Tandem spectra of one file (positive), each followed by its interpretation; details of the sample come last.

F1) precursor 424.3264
# Intense (>33%)
57.0703 [C4H9+], 59.0495 [C3H7O+], 71.0858 [C5H11+], 85.1012 [C6H13+], 89.0597 [C4H9O2+], 103.0389 [C4H7O3+], 103.0752 [C5H11O2+], 133.0858 [C6H13O3+]
# Moderate (8-33%)
87.0439 [C4H7O2+], 90.9766, 99.0440 [C5H7O2+], 121.0858 [C5H13O3+], 155.0701 [C8H11O3+], 207.1225 [C9H19O5+], 239.1480 [C10H23O6+ (C11H23NO lost)], 407.3407
# Faint (<8%)
73.0651 [C4H9O+], 85.0284 [C4H5O2+], 95.0490 [C6H7O+], 99.1168 [C7H15+], 107.0703 [C4H11O3+], 141.0547 [C7H9O3+], 177.1130 [C8H17O4+], 220.9357, 253.1276 [C10H21O7+ (C11H25N lost)], 293.3547, 407.2930, 411.3578
Annotation: Likely formula C21H42O7 ([M+NH4]+, ion C21H46NO7+). It comes off at 6.6 min.
Candidates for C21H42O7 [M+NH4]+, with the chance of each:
- 50% CCCCCCCCCCCOCCOCCOCCOCCOCC(=O)O
- 50% something else

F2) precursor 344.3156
# Intense (>33%)
60.0448 [C2H6NO+], 266.2840 [C18H36N+ (C2H6O3 lost)], 326.3049 [C20H40NO2+ (H2O lost)]
# Moderate (8-33%)
67.0546 [C5H7+], 69.0702 [C5H9+], 81.0700 [C6H9+], 95.0854 [C7H11+], 109.1010 [C8H13+], 284.2936, 308.2948 [C20H38NO+ (2 H2O lost)], 327.3075
# Faint (<8%)
55.0547, 57.0703, 70.0653 [C4H8N+], 71.0857, 83.0856 [C6H11+], 95.0487, 97.1013 [C7H13+], 102.0549, 119.0845, 123.1168, 141.0544, 173.1904, 194.9404, 234.8516, 254.2834, 267.2878, 285.2977
Annotation: Lipid Cer 20:0;O2 (C20H41NO3, [M+H]+); chains and positions are not fixed. It comes off at 7.0 min.

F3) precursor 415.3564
# Intense (>33%)
415.3561 [C28H47O2+ (precursor)]
# Moderate (8-33%)
81.0699 [C6H9+], 95.0855 [C7H11+], 397.3462 [C28H45O+ (H2O lost)]
# Faint (<8%)
71.0857 [C5H11+], 89.9705, 97.1015 [C7H13+], 107.0853 [C8H11+], 122.1067, 159.1167 [C12H15+], 168.1762, 175.1116 [C12H15O+], 379.3374
Annotation: Ion formula C28H47O2+; adduct and structure open. Likely class: Steroids and steroid derivatives. It comes off at 8.9 min.

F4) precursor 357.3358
# Intense (>33%)
57.0703 [C4H9+], 69.0701 [C5H9+], 71.0857 [C5H11+], 81.0700 [C6H9+], 83.0856 [C6H11+], 85.1012 [C6H13+], 95.0854 [C7H11+], 97.1011 [C7H13+], 121.1011 [C9H13+], 135.1167 [C10H15+], 149.1323 [C11H17+]
# Moderate (8-33%)
55.0547 [C4H7+], 67.0545 [C5H7+], 93.0698 [C7H9+], 97.0647 [C6H9O+], 107.0854 [C8H11+], 109.1011 [C8H13+], 111.1168 [C8H15+], 115.9640, 123.1167 [C9H15+], 125.0960 [C8H13O+], 139.1116 [C9H15O+], 153.1273 [C10H17O+], 163.1479 [C12H19+ (C10H26O3 lost)], 167.1428 [C11H19O+ (C11H26O2 lost)], 177.1635 [C13H21+ (C9H24O3 lost)], 303.3034 [C22H39+ (3 H2O lost)], 321.3147 [C22H41O+ (2 H2O lost)]
Annotation: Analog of 16-hydroxypalmitic acid (O=C(O)CCCCCCCCCCCCCCCO); mass difference +84.0939, +C6H12. Likely C22H44O3, observed as [M+H]+. Likely change: C6H12 more (longer chain). It comes off at 8.1 min.

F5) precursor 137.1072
# Intense (>33%)
137.1072 [C8H13N2+ (precursor)]
# Moderate (8-33%)
109.0760 [C6H9N2+ (C2H4 lost)]
# Faint (<8%)
55.9349, 68.0497, 69.0450, 80.0496 [C5H6N+ (C3H7N lost)], 91.0542 [C7H7+ (CH6N2 lost)], 95.0603 [C5H7N2+ (C3H6 lost)], 96.0445, 96.0555, 96.0681, 96.0807 [C6H10N+ (C2H3N lost)], 97.0396, 97.0762 [C5H9N2+ (C3H4 lost)], 110.0599, 110.0713, 110.0794, 111.0552, 119.0603, 120.0554, 121.0510, 122.0835, 126.9718, 128.9505
Annotation: Ion formula C8H13N2+; adduct and structure open. It comes off at 11.8 min.
Candidates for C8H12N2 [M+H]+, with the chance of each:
- 14% 2-ethyl-3,5-dimethylpyrazine, CCc1ncc(C)nc1C
- 6% 2,3,5,6-Tetramethylpyrazine, Cc1nc(C)c(C)nc1C
- 6% 3-Ethyl-2,5-dimethylpyrazine, CCc1nc(C)cnc1C
- 4% 2-Isopropyl-5-methylpyrazine, Cc1cnc(C(C)C)cn1
- 3% 5-Ethyl-2,3-dimethylpyrazine, CCc1cnc(C)c(C)n1
- 67% something else

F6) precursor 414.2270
# Intense (>33%)
119.0855 [C9H11+]
# Moderate (8-33%)
135.0803 [C9H11O+]
# Faint (<8%)
85.0280, 107.0855 [C8H11+], 119.8888, 120.0888, 129.0546, 133.0647, 155.0698 [C8H11O3+], 159.1167, 243.1383
Annotation: Ion formula C24H32NO5+; adduct and structure open. It comes off at 6.5 min.

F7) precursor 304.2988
# Intense (>33%)
304.2989 [C21H38N+ (precursor)]
# Moderate (8-33%)
80.0495 [C5H6N+]
# Faint (<8%)
57.0703 [C4H9+], 57.9625, 57.9901, 69.1003, 71.0858 [C5H11+], 84.9597, 90.9765, 153.0244, 185.1445, 258.8831, 276.8919
Annotation: Cetylpyridinium, CCCCCCCCCCCCCCCC[n+]1ccccc1 or a close isomer (C21H38N, [M]+). Likely class: Pyridines and derivatives. It comes off at 6.7 min.
Candidates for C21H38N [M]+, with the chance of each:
- 93% Cetylpyridinium, CCCCCCCCCCCCCCCC[n+]1ccccc1
- 7% something else

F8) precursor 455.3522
# Intense (>33%)
189.1636 [C14H21+], 207.1745 [C14H23O+], 229.1589 [C16H21O+], 455.3524 [C30H47O3+ (precursor)]
# Moderate (8-33%)
233.1533 [C15H21O2+], 247.1684 [C16H23O2+], 437.3396
# Faint (<8%)
180.8777, 448.3477
Annotation: Ion formula C30H47O3+; adduct and structure open. It comes off at 7.2 min.

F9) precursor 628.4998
# Intense (>33%)
89.0596 [C4H9O2+], 133.0860 [C6H13O3+]
# Moderate (8-33%)
57.0703 [C4H9+], 71.0858 [C5H11+], 85.1012 [C6H13+]
# Faint (<8%)
52.0827, 59.0495 [C3H7O+], 73.0650 [C4H9O+], 151.0397 [C8H7O3+], 177.1123 [C8H17O4+], 218.9002, 310.8081, 312.2475, 313.1803
Annotation: Likely formula C32H66O10 ([M+NH4]+, ion C32H70NO10+). Likely class: Organooxygen compounds. It comes off at 7.6 min.
Candidates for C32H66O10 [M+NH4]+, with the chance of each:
- 50% CCCCCCCCCCCCCCOCCOCCOCCOCCOCCOCCOCCOCCOCCO
- 50% something else

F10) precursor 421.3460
# Intense (>33%)
217.1586 [C15H21O+]
# Moderate (8-33%)
95.0854 [C7H11+], 173.1326 [C13H17+], 421.3459 [C30H45O+ (precursor)]
# Faint (<8%)
85.1010, 109.1011, 121.1012 [C9H13+], 128.9333, 140.8279, 159.1169 [C12H15+], 175.1479 [C13H19+], 191.1790 [C14H23+], 199.1472, 215.1786, 218.1615, 259.9508
Annotation: Ion formula C30H45O+; adduct and structure open. Likely class: Prenol lipids. It comes off at 9.1 min.

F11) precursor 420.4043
# Intense (>33%)
89.0597, 151.0965 [C6H15O4+]
# Moderate (8-33%)
57.0703 [C4H9+], 71.0857 [C5H11+], 85.1011 [C6H13+], 133.0857
# Faint (<8%)
90.9767, 91.0582, 102.0158, 281.6908, 294.7658, 362.7287, 404.9069
Annotation: Likely formula C24H50O4 ([M+NH4]+, ion C24H54NO4+). Likely class: Organooxygen compounds. It comes off at 9.1 min.
Candidates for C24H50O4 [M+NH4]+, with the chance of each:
- 46% 2-[2-(2-octadecoxyethoxy)ethoxy]ethanol, CCCCCCCCCCCCCCCCCCOCCOCCOCCO
- 6% CC(C)CCCCCCCCCCCCCCCOCCOCCOCCO (in silico)
- 48% something else

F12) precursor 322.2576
# Intense (>33%)
57.0702 [C4H9+], 71.0858 [C5H11+], 85.1012 [C6H13+], 87.0439 [C4H7O2+], 103.0389 [C4H7O3+], 103.0753 [C5H11O2+], 107.0702 [C4H11O3+], 119.0702 [C5H11O3+], 147.0651 [C6H11O4+ (C10H25NO lost)], 165.0753 [C6H13O5+ (C10H23N lost)]
# Moderate (8-33%)
59.0496 [C3H7O+], 89.0596 [C4H9O2+], 121.0858 [C5H13O3+]
# Faint (<8%)
69.0701 [C5H9+], 81.0701 [C6H9+], 81.8751, 83.0857 [C6H11+], 97.1011 [C7H13+], 99.1169 [C7H15+], 227.9452, 289.8729, 298.9997, 303.8489, 305.2332 [C16H33O5+ (NH3 lost)]
Annotation: Likely formula C16H32O5 ([M+NH4]+, ion C16H36NO5+). It comes off at 6.0 min.
Candidates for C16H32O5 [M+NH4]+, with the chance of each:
- 13% 2-[2-(2-decoxyethoxy)ethoxy]acetic acid, CCCCCCCCCCOCCOCCOCC(=O)O (in silico)
- 87% something else

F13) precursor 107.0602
# Intense (>33%)
66.0341 [C4H4N+ (C2H3N lost)]
# Moderate (8-33%)
67.0419, 68.0498 [C4H6N+ (C2HN lost)], 107.0604 [C6H7N2+ (precursor)]
# Faint (<8%)
93.0445 [C5H5N2+ (CH2 lost)]
Annotation: Ion formula C6H7N2+; adduct and structure open. It comes off at 10.3 min.

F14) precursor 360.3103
# Intense (>33%)
60.0448 [C2H6NO+], 264.2687 [C18H34N+ (C2H8O4 lost)], 282.2787 [C18H36NO+ (C2H6O3 lost)], 342.3011 [C20H40NO3+ (H2O lost)]
# Moderate (8-33%)
86.0605 [C4H8NO+], 95.0853 [C7H11+], 102.0547 [C4H8NO2+], 163.0755, 265.2498, 273.7352, 324.2896 [C20H38NO2+ (2 H2O lost)]
# Faint (<8%)
56.0498 [C3H6N+], 56.9809, 81.0699 [C6H9+], 82.0654 [C5H8N+], 84.9361, 107.0189, 286.9110
Annotation: C20H41NO4, [M+H]+: Cer 20:0;O3 or an isomer (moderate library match). Sum composition; the individual chains are not resolved. Belongs to ceramide. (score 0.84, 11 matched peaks). It comes off at 6.3 min.

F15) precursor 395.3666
# Intense (>33%)
81.0699 [C6H9+], 145.1010 [C11H13+], 147.1168 [C11H15+], 159.1166 [C12H15+], 395.3672 [C29H47+ (precursor)]
# Moderate (8-33%)
57.0703 [C4H9+], 69.0702 [C5H9+], 71.0857 [C5H11+], 83.0856 [C6H11+], 85.1012 [C6H13+], 93.0699 [C7H9+], 95.0854 [C7H11+], 97.1012 [C7H13+], 105.0694 [C8H9+], 107.0853 [C8H11+], 109.1011 [C8H13+], 111.1165 [C8H15+], 121.1011 [C9H13+], 123.1166 [C9H15+], 131.0852 [C10H11+], 133.1006 [C10H13+], 135.1167 [C10H15+], 161.1328 [C12H17+], 173.1323 [C13H17+], 187.1476 [C14H19+], 199.1485 [C15H19+ (C14H28 lost)]
# Faint (<8%)
67.0547 [C5H7+], 91.0543 [C7H7+]
Annotation: Ion formula C29H47+; adduct and structure open. Likely class: Steroids and steroid derivatives. It comes off at 8.9 min.

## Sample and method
Source: Homo sapiens
Acquired on: Q Exactive
Preparation in this study: Saliva dried, resuspended in 80% methanol-20% water, diluted 5x, injected in 50% MeOH; C18 reverse-phase UHPLC, Thermo Q Exactive, positive ESI, data-dependent MS/MS.
Extract: 80% methanol
Time: 19:00 h
Material: saliva
Study: SEED - Saliva Dataset
